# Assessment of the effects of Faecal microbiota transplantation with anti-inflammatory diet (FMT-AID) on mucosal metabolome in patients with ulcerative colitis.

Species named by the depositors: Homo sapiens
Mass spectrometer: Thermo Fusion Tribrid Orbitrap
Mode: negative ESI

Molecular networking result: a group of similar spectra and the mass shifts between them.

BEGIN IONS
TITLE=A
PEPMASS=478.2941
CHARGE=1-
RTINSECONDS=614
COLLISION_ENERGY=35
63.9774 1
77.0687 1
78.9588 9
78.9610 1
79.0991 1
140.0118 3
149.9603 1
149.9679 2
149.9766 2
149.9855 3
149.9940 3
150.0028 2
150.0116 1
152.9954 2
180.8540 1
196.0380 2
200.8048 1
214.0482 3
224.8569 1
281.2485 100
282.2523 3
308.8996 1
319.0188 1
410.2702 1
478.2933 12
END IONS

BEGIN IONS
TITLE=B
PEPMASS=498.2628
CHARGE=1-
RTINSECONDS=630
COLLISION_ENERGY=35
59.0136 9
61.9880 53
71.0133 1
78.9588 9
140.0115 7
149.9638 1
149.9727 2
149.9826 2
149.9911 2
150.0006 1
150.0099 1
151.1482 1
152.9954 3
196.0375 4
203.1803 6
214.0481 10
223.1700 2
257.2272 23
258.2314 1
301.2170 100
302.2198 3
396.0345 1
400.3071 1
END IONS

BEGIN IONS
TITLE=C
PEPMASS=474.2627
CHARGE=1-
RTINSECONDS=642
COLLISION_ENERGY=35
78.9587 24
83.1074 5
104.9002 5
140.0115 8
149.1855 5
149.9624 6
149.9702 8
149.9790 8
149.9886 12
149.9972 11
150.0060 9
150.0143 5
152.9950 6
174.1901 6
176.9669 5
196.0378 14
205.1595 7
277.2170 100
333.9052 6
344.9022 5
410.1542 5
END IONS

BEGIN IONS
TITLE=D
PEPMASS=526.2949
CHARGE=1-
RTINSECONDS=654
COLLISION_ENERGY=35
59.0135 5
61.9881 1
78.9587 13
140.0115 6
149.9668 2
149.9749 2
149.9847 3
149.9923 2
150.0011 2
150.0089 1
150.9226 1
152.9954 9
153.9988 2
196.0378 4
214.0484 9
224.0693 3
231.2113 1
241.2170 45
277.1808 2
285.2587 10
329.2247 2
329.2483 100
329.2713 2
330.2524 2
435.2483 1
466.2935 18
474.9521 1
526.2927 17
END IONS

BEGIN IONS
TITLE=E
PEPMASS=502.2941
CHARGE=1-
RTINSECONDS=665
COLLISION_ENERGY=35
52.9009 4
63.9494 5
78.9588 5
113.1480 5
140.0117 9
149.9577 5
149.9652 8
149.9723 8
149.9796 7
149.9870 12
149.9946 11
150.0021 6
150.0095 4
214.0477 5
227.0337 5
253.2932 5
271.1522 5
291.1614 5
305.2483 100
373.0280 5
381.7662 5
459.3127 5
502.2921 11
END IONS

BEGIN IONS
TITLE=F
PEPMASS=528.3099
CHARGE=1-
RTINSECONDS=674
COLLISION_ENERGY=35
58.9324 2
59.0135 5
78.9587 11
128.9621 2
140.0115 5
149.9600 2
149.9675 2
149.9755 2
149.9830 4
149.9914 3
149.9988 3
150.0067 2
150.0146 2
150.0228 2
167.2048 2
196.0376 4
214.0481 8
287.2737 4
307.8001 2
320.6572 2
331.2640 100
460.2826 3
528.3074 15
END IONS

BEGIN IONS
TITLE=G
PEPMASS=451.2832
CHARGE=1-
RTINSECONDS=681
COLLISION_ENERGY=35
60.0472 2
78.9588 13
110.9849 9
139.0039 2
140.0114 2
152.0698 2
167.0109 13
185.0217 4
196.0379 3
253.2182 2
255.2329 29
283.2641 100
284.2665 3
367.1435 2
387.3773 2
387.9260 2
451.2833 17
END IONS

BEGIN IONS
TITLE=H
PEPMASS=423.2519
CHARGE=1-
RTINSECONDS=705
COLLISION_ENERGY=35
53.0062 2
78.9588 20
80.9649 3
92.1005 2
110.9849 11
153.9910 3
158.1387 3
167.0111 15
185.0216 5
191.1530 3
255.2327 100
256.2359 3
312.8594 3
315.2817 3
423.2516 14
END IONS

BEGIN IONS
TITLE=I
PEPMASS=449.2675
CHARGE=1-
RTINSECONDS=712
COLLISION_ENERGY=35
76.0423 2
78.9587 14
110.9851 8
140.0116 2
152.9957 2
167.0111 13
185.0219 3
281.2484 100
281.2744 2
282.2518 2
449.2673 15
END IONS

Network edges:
F vs A: delta m/z 50.0158, +C4H2
A vs I: delta m/z 29.0266, +CH3N
A vs C: delta m/z 4.0314, +H4
E vs A: delta m/z 24.0000, +C2
F vs B: delta m/z 30.0472, +C2H6
F vs D: delta m/z 2.0151, +H2
I vs H: delta m/z 26.0156, +C2H2
G vs I: delta m/z 2.0157, +H2

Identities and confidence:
A: LPE 18:1, C23H46NO7P, [M-H]-; lysophosphatidylethanolamine by its class-specific fragments.
F: Fragment formulas: 331.2640 C22H35O2-, 78.9587 O3P-. Fragments are those of a lysophosphatidylethanolamine. Mass fits LPE 22:4, C27H48NO7P, as [M-H]-.
I: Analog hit: LPE 18:1 | [M-H]- | delta -29.0265 | -CH3N. 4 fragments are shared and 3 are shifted. That gives C22H43O7P ([M-H]-).
C: Assigned ions: 277.2170 C18H29O2-, 78.9587 O3P-. [M-H]- of LPE 18:3, C23H42NO7P (rule-based lipid annotation). The chain is known only by its carbons and double bonds.
E: [M-H]- of LPE 20:3, C25H46NO7P (rule-based lipid annotation).
B: lysophosphatidylethanolamine; LPE 20:5; C25H42NO7P; [M-H]-.
D: Lipid: LPE 22:5 (C27H46NO7P, [M-H]-).
H: The ion is C20H40O7P-. Class: Glycerophospholipids.
G: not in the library; C22H45O7P as [M-H]-, related to I by +H2.
